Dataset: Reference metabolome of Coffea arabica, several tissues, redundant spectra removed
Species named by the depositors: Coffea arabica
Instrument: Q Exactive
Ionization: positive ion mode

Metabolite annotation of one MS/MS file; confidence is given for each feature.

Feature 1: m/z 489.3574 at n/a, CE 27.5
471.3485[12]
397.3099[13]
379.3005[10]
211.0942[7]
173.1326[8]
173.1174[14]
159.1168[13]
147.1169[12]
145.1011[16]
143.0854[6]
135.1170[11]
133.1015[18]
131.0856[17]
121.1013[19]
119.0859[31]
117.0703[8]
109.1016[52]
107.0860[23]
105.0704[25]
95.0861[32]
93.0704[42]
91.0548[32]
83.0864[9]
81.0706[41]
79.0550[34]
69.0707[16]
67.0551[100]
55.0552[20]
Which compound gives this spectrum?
Ion formula C30H49O5+; adduct and structure open. Confidence 1.00.
Annotated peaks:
- 471.3485: C30H47O4+
- 397.3099: C27H41O2+
- 379.3005: C27H39O+
- 173.1326: C13H17+
- 173.1174: C9H17O3+
- 159.1168: C12H15+
- 147.1169: C11H15+
- 145.1011: C11H13+
- 143.0854: C11H11+
- 135.1170: C10H15+
- 133.1015: C10H13+
- 131.0856: C10H11+
- 121.1013: C9H13+
- 119.0859: C9H11+
- 117.0703: C9H9+
- 109.1016: C8H13+
- 107.0860: C8H11+
- 105.0704: C8H9+
- 95.0861: C7H11+
- 93.0704: C7H9+
- 91.0548: C7H7+
- 83.0864: C6H11+
- 81.0706: C6H9+
- 79.0550: C6H7+
- 69.0707: C5H9+
- 67.0551: C5H7+
- 55.0552: C4H7+

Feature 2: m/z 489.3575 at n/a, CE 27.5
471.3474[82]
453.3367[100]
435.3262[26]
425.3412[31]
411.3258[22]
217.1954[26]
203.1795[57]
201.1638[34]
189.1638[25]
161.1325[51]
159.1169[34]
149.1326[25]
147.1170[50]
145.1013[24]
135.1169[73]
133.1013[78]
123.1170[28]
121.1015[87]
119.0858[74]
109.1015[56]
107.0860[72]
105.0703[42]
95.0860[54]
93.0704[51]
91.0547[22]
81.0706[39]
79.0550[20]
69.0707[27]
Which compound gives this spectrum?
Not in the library, but it fragments like Platanic acid (CC(=O)C1CCC2(C(=O)O)CCC3(C)C(CCC4C5(C)CCC(O)C(C)(C)C5CCC43C)C12) offset by +30.0106 = +CH2O. That gives C30H48O5 ([M+H]+). Treat the relationship as a lead only.
Annotated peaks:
- 471.3474: C30H47O4+
- 453.3367: C30H45O3+
- 425.3412: C29H45O2+
- 217.1954: C16H25+
- 203.1795: C15H23+
- 201.1638: C15H21+
- 189.1638: C14H21+
- 161.1325: C12H17+
- 159.1169: C12H15+
- 149.1326: C11H17+
- 147.1170: C11H15+
- 145.1013: C11H13+
- 135.1169: C10H15+
- 133.1013: C10H13+
- 123.1170: C9H15+
- 121.1015: C9H13+
- 119.0858: C9H11+
- 109.1015: C8H13+
- 107.0860: C8H11+
- 105.0703: C8H9+
- 95.0860: C7H11+
- 93.0704: C7H9+
- 91.0547: C7H7+
- 81.0706: C6H9+

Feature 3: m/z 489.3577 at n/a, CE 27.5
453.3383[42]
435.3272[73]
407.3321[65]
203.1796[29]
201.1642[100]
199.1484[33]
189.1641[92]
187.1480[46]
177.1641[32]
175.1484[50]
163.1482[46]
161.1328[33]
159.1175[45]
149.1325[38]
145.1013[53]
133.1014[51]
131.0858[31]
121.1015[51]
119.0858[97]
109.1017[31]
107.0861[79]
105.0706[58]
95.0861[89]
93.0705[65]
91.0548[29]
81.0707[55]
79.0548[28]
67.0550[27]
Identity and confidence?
Ion formula C30H49O5+; adduct and structure open. Class: Prenol lipids. Confidence 1.00.
Annotated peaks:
- 453.3383: C30H45O3+
- 435.3272: C30H43O2+
- 407.3321: C29H43O+
- 203.1796: C15H23+
- 201.1642: C15H21+
- 199.1484: C15H19+
- 189.1641: C14H21+
- 187.1480: C14H19+
- 177.1641: C13H21+
- 175.1484: C13H19+
- 163.1482: C12H19+
- 161.1328: C12H17+
- 159.1175: C12H15+
- 149.1325: C11H17+
- 145.1013: C11H13+
- 133.1014: C10H13+
- 131.0858: C10H11+
- 121.1015: C9H13+
- 119.0858: C9H11+
- 109.1017: C8H13+
- 107.0861: C8H11+
- 105.0706: C8H9+
- 95.0861: C7H11+
- 93.0705: C7H9+
- 91.0548: C7H7+
- 81.0707: C6H9+
- 79.0548: C6H7+
- 67.0550: C5H7+

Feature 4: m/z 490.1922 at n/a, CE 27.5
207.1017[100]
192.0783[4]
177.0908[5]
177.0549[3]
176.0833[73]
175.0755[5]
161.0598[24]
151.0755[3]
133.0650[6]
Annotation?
Ion C21H32NO12+, likely [M+NH4]+ of C21H28O12; structure open. Confidence 0.99.
Annotated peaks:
- 207.1017: C12H15O3+
- 177.0908: C11H13O2+
- 176.0833: C11H12O2+•
- 175.0755: C11H11O2+
- 161.0598: C10H9O2+
- 133.0650: C9H9O+
Structure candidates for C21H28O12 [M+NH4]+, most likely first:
- COc1cc(C=CCOC2OC(COC(=O)CC(=O)O)C(O)C(O)C2O)cc(OC)c1OC (in silico), p=12%
- none of these, p=88%

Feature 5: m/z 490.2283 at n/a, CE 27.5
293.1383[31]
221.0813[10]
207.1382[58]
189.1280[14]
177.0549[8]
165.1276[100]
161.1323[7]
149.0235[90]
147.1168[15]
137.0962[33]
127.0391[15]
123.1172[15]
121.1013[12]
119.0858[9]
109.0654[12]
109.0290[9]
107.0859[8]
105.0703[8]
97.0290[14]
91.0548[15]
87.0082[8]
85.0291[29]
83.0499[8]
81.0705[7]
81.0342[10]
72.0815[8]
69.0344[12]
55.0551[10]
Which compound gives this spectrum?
Ion C22H36NO11+, likely [M+NH4]+ of C22H32O11; structure open. Confidence 0.94.
Annotated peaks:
- 293.1383: C16H21O5+
- 221.0813: C12H13O4+
- 207.1382: C13H19O2+
- 189.1280: C13H17O+
- 177.0549: C10H9O3+
- 165.1276: C11H17O+
- 161.1323: C12H17+
- 149.0235: C8H5O3+
- 147.1168: C11H15+
- 137.0962: C9H13O+
- 127.0391: C6H7O3+
- 123.1172: C9H15+
- 121.1013: C9H13+
- 119.0858: C9H11+
- 109.0654: C7H9O+
- 109.0290: C6H5O2+
- 107.0859: C8H11+
- 105.0703: C8H9+
- 97.0290: C5H5O2+
- 91.0548: C7H7+
- 87.0082: C3H3O3+
- 85.0291: C4H5O2+
- 83.0499: C5H7O+
- 81.0705: C6H9+
- 81.0342: C5H5O+
- 69.0344: C4H5O+
- 55.0551: C4H7+

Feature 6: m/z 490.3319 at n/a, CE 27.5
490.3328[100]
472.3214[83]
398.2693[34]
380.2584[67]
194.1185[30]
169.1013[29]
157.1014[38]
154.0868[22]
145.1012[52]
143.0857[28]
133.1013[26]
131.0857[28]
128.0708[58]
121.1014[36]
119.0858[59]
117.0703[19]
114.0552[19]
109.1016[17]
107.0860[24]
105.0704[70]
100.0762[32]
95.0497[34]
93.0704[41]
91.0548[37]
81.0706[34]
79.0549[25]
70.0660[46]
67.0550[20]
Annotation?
Formula only (level 4): ion C32H44NO3+; adduct uncertain.
Annotated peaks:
- 490.3328: C32H44NO3+ (precursor)
- 472.3214: C32H42NO2+
- 398.2693: C25H36NO3+
- 380.2584: C25H34NO2+
- 194.1185: C11H16NO2+
- 169.1013: C13H13+
- 157.1014: C12H13+
- 154.0868: C8H12NO2+
- 145.1012: C11H13+
- 143.0857: C11H11+
- 133.1013: C10H13+
- 131.0857: C10H11+
- 128.0708: C6H10NO2+
- 121.1014: C9H13+
- 119.0858: C9H11+
- 117.0703: C9H9+
- 114.0552: C5H8NO2+
- 109.1016: C8H13+
- 107.0860: C8H11+
- 105.0704: C8H9+
- 100.0762: C5H10NO+
- 95.0497: C6H7O+
- 93.0704: C7H9+
- 91.0548: C7H7+
- 81.0706: C6H9+
- 79.0549: C6H7+
- 70.0660: C4H8N+
- 67.0550: C5H7+

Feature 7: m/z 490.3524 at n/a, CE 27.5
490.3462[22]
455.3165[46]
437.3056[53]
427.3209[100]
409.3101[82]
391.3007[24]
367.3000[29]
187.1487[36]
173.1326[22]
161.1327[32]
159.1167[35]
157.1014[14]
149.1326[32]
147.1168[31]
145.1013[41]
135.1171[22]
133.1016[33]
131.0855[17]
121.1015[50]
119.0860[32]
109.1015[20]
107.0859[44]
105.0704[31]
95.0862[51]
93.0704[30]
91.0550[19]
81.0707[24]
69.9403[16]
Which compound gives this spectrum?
Ion C29H48NO5+, likely [M+NH4]+ of C29H44O5; structure open. Confidence 0.98.
Annotated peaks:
- 455.3165: C29H43O4+
- 437.3056: C29H41O3+
- 427.3209: C28H43O3+
- 409.3101: C28H41O2+
- 391.3007: C28H39O+
- 367.3000: C26H39O+
- 187.1487: C14H19+
- 173.1326: C13H17+
- 161.1327: C12H17+
- 159.1167: C12H15+
- 157.1014: C12H13+
- 149.1326: C11H17+
- 147.1168: C11H15+
- 145.1013: C11H13+
- 135.1171: C10H15+
- 133.1016: C10H13+
- 131.0855: C10H11+
- 121.1015: C9H13+
- 119.0860: C9H11+
- 109.1015: C8H13+
- 107.0859: C8H11+
- 105.0704: C8H9+
- 95.0862: C7H11+
- 93.0704: C7H9+
- 91.0550: C7H7+
- 81.0707: C6H9+

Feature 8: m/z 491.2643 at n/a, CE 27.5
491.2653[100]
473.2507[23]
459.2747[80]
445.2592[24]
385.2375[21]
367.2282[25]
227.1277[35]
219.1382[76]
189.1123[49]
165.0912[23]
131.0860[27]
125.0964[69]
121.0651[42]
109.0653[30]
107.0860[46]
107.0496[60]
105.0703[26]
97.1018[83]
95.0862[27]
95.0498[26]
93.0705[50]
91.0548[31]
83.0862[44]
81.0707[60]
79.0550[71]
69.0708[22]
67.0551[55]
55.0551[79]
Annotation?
Ion formula C27H39O8+; adduct and structure open. Confidence 0.93.
Annotated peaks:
- 491.2653: C27H39O8+ (precursor)
- 445.2592: C26H37O6+
- 385.2375: C24H33O4+
- 367.2282: C24H31O3+
- 227.1277: C12H19O4+
- 219.1382: C14H19O2+
- 189.1123: C9H17O4+
- 165.0912: C10H13O2+
- 131.0860: C10H11+
- 125.0964: C8H13O+
- 121.0651: C8H9O+
- 109.0653: C7H9O+
- 107.0860: C8H11+
- 107.0496: C7H7O+
- 105.0703: C8H9+
- 97.1018: C7H13+
- 95.0862: C7H11+
- 95.0498: C6H7O+
- 93.0705: C7H9+
- 91.0548: C7H7+
- 83.0862: C6H11+
- 81.0707: C6H9+
- 79.0550: C6H7+
- 69.0708: C5H9+
- 67.0551: C5H7+
- 55.0551: C4H7+

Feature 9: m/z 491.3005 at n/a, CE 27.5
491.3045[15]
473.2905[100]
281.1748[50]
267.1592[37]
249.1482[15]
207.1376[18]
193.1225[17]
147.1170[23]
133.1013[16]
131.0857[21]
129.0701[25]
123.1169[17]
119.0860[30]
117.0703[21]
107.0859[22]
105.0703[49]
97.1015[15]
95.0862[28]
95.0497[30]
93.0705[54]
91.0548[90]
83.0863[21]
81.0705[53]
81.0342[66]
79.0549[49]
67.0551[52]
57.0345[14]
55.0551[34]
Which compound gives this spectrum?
Ion formula C28H43O7+; adduct and structure open. Confidence 0.93.
Annotated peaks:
- 491.3045: C28H43O7+ (precursor)
- 473.2905: C28H41O6+
- 281.1748: C16H25O4+
- 267.1592: C15H23O4+
- 249.1482: C15H21O3+
- 207.1376: C13H19O2+
- 193.1225: C12H17O2+
- 147.1170: C11H15+
- 133.1013: C10H13+
- 131.0857: C10H11+
- 129.0701: C10H9+
- 123.1169: C9H15+
- 119.0860: C9H11+
- 117.0703: C9H9+
- 107.0859: C8H11+
- 105.0703: C8H9+
- 97.1015: C7H13+
- 95.0862: C7H11+
- 95.0497: C6H7O+
- 93.0705: C7H9+
- 91.0548: C7H7+
- 83.0863: C6H11+
- 81.0705: C6H9+
- 81.0342: C5H5O+
- 79.0549: C6H7+
- 67.0551: C5H7+
- 57.0345: C3H5O+
- 55.0551: C4H7+

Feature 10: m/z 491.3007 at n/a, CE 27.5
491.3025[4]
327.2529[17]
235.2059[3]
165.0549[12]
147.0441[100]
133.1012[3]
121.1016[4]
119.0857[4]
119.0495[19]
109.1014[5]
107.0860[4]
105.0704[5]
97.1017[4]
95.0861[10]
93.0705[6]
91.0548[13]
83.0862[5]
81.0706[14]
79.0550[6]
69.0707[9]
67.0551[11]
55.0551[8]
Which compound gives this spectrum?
Ion formula C28H43O7+; adduct and structure open. Confidence 0.98.
Annotated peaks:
- 491.3025: C28H43O7+ (precursor)
- 327.2529: C19H35O4+
- 165.0549: C9H9O3+
- 147.0441: C9H7O2+
- 119.0495: C8H7O+
- 109.1014: C8H13+
- 107.0860: C8H11+
- 105.0704: C8H9+
- 95.0861: C7H11+
- 93.0705: C7H9+
- 91.0548: C7H7+
- 83.0862: C6H11+
- 81.0706: C6H9+
- 79.0550: C6H7+
- 69.0707: C5H9+
- 67.0551: C5H7+
- 55.0551: C4H7+

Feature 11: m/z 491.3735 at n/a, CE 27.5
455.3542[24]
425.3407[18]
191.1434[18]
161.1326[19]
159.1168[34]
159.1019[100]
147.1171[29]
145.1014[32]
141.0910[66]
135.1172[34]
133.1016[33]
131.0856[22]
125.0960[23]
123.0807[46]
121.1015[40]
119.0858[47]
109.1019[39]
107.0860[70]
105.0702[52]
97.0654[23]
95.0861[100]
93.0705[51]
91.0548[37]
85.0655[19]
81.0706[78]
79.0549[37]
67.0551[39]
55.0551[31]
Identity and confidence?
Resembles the [M+H-H2O]+ spectrum of Panaxatriol (CC1(C)CCCC(C)(C2CCC3(C)C2C(O)CC2C4(C)CCC(O)C(C)(C)C4C(O)CC23C)O1, m/z 459.3833); the precursor differs by +O2. That gives C30H51O5+. The formula is firmer than the structure.
Annotated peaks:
- 455.3542: C30H47O3+
- 161.1326: C12H17+
- 159.1168: C12H15+
- 159.1019: C8H15O3+
- 147.1171: C11H15+
- 145.1014: C11H13+
- 141.0910: C8H13O2+
- 135.1172: C10H15+
- 133.1016: C10H13+
- 131.0856: C10H11+
- 121.1015: C9H13+
- 119.0858: C9H11+
- 109.1019: C8H13+
- 107.0860: C8H11+
- 105.0702: C8H9+
- 95.0861: C7H11+
- 93.0705: C7H9+
- 91.0548: C7H7+
- 81.0706: C6H9+
- 79.0549: C6H7+
- 67.0551: C5H7+

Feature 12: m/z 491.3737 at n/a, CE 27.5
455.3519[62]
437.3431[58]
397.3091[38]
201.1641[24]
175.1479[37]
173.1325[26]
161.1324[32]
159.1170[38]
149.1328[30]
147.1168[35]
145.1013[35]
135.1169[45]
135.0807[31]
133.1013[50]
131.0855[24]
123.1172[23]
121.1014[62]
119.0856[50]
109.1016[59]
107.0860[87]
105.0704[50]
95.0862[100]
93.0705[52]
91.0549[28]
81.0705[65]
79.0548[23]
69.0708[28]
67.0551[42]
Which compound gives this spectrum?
Ion formula C30H51O5+; adduct and structure open. Confidence 1.00.
Annotated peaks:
- 455.3519: C30H47O3+
- 437.3431: C30H45O2+
- 201.1641: C15H21+
- 175.1479: C13H19+
- 173.1325: C13H17+
- 161.1324: C12H17+
- 159.1170: C12H15+
- 149.1328: C11H17+
- 147.1168: C11H15+
- 145.1013: C11H13+
- 135.1169: C10H15+
- 135.0807: C9H11O+
- 133.1013: C10H13+
- 131.0855: C10H11+
- 123.1172: C9H15+
- 121.1014: C9H13+
- 119.0856: C9H11+
- 109.1016: C8H13+
- 107.0860: C8H11+
- 105.0704: C8H9+
- 95.0862: C7H11+
- 93.0705: C7H9+
- 91.0549: C7H7+
- 81.0705: C6H9+
- 79.0548: C6H7+
- 69.0708: C5H9+
- 67.0551: C5H7+

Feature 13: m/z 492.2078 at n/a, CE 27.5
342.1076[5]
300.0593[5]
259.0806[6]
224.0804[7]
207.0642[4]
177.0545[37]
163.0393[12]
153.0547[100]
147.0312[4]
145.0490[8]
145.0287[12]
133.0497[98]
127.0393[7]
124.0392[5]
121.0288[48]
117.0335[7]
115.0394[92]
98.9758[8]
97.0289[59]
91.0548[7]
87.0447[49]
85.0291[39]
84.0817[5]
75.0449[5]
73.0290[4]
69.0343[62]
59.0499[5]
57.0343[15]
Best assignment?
Ion formula C21H34NO12+; adduct and structure open. Confidence 1.00.
Annotated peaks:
- 177.0545: C10H9O3+
- 163.0393: C9H7O3+
- 153.0547: C8H9O3+
- 145.0490: C6H9O4+
- 145.0287: C9H5O2+
- 133.0497: C5H9O4+
- 127.0393: C6H7O3+
- 121.0288: C7H5O2+
- 117.0335: C8H5O+
- 115.0394: C5H7O3+
- 97.0289: C5H5O2+
- 91.0548: C7H7+
- 87.0447: C4H7O2+
- 85.0291: C4H5O2+
- 75.0449: C3H7O2+
- 73.0290: C3H5O2+
- 69.0343: C4H5O+
- 59.0499: C3H7O+
- 57.0343: C3H5O+

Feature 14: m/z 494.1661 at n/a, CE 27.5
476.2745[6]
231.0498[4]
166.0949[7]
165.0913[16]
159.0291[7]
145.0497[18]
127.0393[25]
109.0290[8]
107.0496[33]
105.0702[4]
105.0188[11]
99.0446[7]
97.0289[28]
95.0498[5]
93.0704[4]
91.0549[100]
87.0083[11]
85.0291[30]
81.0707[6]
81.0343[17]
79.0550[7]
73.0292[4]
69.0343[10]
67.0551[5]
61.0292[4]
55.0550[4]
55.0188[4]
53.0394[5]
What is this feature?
Ion C23H28NO11+, likely [M+NH4]+ of C23H24O11; structure open. Confidence 0.95.
Annotated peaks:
- 165.0913: C10H13O2+
- 159.0291: C6H7O5+
- 145.0497: C6H9O4+
- 127.0393: C6H7O3+
- 109.0290: C6H5O2+
- 107.0496: C7H7O+
- 105.0188: C3H5O4+
- 99.0446: C5H7O2+
- 97.0289: C5H5O2+
- 95.0498: C6H7O+
- 93.0704: C7H9+
- 91.0549: C7H7+
- 87.0083: C3H3O3+
- 85.0291: C4H5O2+
- 81.0707: C6H9+
- 81.0343: C5H5O+
- 79.0550: C6H7+
- 73.0292: C3H5O2+
- 69.0343: C4H5O+
- 67.0551: C5H7+
- 61.0292: C2H5O2+
- 55.0188: C3H3O+
- 53.0394: C4H5+

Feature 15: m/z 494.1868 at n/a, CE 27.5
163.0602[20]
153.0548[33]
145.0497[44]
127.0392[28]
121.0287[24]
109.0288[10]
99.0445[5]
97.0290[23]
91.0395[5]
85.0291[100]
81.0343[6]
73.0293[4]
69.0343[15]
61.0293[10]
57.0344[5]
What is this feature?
Ion C20H32NO13+, likely [M+NH4]+ of C20H28O13; structure open. Confidence 1.00.
Annotated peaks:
- 163.0602: C6H11O5+
- 153.0548: C8H9O3+
- 145.0497: C6H9O4+
- 127.0392: C6H7O3+
- 121.0287: C7H5O2+
- 109.0288: C6H5O2+
- 99.0445: C5H7O2+
- 97.0290: C5H5O2+
- 91.0395: C3H7O3+
- 85.0291: C4H5O2+
- 81.0343: C5H5O+
- 73.0293: C3H5O2+
- 69.0343: C4H5O+
- 61.0293: C2H5O2+
- 57.0344: C3H5O+
Structure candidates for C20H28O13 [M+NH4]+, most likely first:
- COC(=O)c1ccc(OC2OC(CO)C(O)C(O)C2OC2OC(CO)C(O)C(O)C2O)cc1, p=9%
- COC(=O)c1ccc(OC2OC(CO)C(OC3OC(CO)C(O)C(O)C3O)C(O)C2O)cc1, p=7%
- COC(=O)c1ccccc1OC1OC(COC2OC(CO)C(O)C(O)C2O)C(O)C(O)C1O (in silico), p=7%
- COC(=O)c1ccccc1OC1OC(CO)C(O)C(O)C1OC1OC(CO)C(O)C(O)C1O, p=4%
- COC(=O)c1ccccc1OC1OC(CO)C(OC2OC(CO)C(O)C(O)C2O)C(O)C1O, p=3%
- none of these, p=70%

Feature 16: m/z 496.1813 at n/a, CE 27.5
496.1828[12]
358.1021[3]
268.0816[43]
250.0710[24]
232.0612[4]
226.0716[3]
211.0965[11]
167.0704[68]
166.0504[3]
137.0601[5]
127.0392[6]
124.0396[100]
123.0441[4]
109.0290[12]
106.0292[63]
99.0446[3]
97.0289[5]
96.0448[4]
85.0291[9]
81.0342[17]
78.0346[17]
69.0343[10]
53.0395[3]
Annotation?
Ion formula C23H30NO11+; adduct and structure open. Confidence 0.99.
Annotated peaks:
- 496.1828: C23H30NO11+ (precursor)
- 268.0816: C12H14NO6+
- 250.0710: C12H12NO5+
- 211.0965: C11H15O4+
- 167.0704: C9H11O3+
- 137.0601: C8H9O2+
- 127.0392: C6H7O3+
- 124.0396: C6H6NO2+
- 109.0290: C6H5O2+
- 106.0292: C6H4NO+
- 97.0289: C5H5O2+
- 96.0448: C5H6NO+
- 85.0291: C4H5O2+
- 81.0342: C5H5O+
- 78.0346: C5H4N+
- 69.0343: C4H5O+

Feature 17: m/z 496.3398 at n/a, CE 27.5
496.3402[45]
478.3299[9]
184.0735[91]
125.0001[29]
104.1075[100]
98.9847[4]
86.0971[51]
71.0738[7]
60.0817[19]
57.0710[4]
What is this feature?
lysophosphatidylcholine; LPC 16:0; C24H50NO7P; [M+H]+. Branching and the place of the chain on the backbone are not determined.
Annotated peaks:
- 496.3402: C24H51NO7P+ (precursor)
- 478.3299: C24H49NO6P+
- 184.0735: C5H15NO4P+
- 125.0001: C2H6O4P+
- 104.1075: C5H14NO+
- 86.0971: C5H12N+
- 60.0817: C3H10N+

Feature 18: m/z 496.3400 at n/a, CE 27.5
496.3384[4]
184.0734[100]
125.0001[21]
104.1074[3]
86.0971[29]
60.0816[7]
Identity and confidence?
Level 3: LPC 16:0 | C24H50NO7P | [M+H]+.
Annotated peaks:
- 496.3384: C24H51NO7P+ (precursor)
- 184.0734: C5H15NO4P+
- 125.0001: C2H6O4P+
- 86.0971: C5H12N+
- 60.0816: C3H10N+

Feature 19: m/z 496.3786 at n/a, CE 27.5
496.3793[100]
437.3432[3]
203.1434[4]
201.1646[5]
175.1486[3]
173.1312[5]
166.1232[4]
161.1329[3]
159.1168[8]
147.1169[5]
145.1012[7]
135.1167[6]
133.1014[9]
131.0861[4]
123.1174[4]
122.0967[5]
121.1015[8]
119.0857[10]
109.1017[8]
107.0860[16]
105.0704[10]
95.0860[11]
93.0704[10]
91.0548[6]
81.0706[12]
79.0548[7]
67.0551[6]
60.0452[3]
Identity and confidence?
Ion formula C32H50NO3+; adduct and structure open. Class: Prenol lipids. Confidence 1.00.
Annotated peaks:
- 496.3793: C32H50NO3+ (precursor)
- 437.3432: C30H45O2+
- 203.1434: C14H19O+
- 201.1646: C15H21+
- 175.1486: C13H19+
- 166.1232: C10H16NO+
- 161.1329: C12H17+
- 159.1168: C12H15+
- 147.1169: C11H15+
- 145.1012: C11H13+
- 135.1167: C10H15+
- 133.1014: C10H13+
- 131.0861: C10H11+
- 123.1174: C9H15+
- 122.0967: C8H12N+
- 121.1015: C9H13+
- 119.0857: C9H11+
- 109.1017: C8H13+
- 107.0860: C8H11+
- 105.0704: C8H9+
- 95.0860: C7H11+
- 93.0704: C7H9+
- 91.0548: C7H7+
- 81.0706: C6H9+
- 79.0548: C6H7+
- 67.0551: C5H7+
- 60.0452: C2H6NO+

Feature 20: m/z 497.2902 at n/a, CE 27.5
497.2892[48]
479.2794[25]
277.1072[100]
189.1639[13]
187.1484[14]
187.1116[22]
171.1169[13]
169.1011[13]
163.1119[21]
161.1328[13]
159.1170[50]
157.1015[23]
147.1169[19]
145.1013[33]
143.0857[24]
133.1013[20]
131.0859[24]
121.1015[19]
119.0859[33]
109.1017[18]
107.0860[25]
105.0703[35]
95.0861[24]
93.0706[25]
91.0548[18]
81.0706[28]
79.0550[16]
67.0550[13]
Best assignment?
Ion formula C30H41O6+; adduct and structure open. Confidence 0.90.
Annotated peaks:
- 497.2892: C30H41O6+ (precursor)
- 479.2794: C30H39O5+
- 277.1072: C15H17O5+
- 189.1639: C14H21+
- 187.1484: C14H19+
- 187.1116: C13H15O+
- 171.1169: C13H15+
- 169.1011: C13H13+
- 163.1119: C11H15O+
- 161.1328: C12H17+
- 159.1170: C12H15+
- 157.1015: C12H13+
- 147.1169: C11H15+
- 145.1013: C11H13+
- 143.0857: C11H11+
- 133.1013: C10H13+
- 131.0859: C10H11+
- 121.1015: C9H13+
- 119.0859: C9H11+
- 109.1017: C8H13+
- 107.0860: C8H11+
- 105.0703: C8H9+
- 95.0861: C7H11+
- 93.0706: C7H9+
- 91.0548: C7H7+
- 81.0706: C6H9+
- 79.0550: C6H7+
- 67.0550: C5H7+
